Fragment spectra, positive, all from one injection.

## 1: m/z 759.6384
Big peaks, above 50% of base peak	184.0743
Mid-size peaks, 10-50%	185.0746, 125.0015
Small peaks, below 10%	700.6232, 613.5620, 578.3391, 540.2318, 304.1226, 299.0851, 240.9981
[M+H]+ of SM 38:1;O2, C43H87N2O6P (rule-based lipid annotation). Only the total of carbons and double bonds is known. tR 398 s.
Peaks:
  184.0743: C5H15NO4P+

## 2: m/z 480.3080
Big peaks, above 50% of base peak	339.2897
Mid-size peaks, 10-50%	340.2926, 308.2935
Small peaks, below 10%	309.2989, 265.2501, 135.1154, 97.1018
lysophosphatidylethanolamine; LPE 18:1; C23H46NO7P; [M+H]+. tR 399 s.
Peaks:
  97.1018: C7H13+
  339.2897: C21H39O3+ (loss of C2H8NO4P)

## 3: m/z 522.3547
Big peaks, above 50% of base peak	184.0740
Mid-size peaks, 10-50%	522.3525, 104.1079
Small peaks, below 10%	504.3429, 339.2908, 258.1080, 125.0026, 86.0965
Lipid: LPC 18:1 (C26H52NO7P, [M+H]+). tR 402 s.
Peaks:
  86.0965: C5H12N+
  104.1079: C5H14NO+
  184.0740: C5H15NO4P+
  339.2908: C21H39O3+ (loss of C5H14NO4P)
  522.3525: precursor

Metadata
Sample origin: Homo sapiens
Instrument: maXis
Clinical group: healthy
Extract: methanol-water (4:1)
Method: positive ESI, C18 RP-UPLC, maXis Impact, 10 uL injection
Material: breast milk
Repository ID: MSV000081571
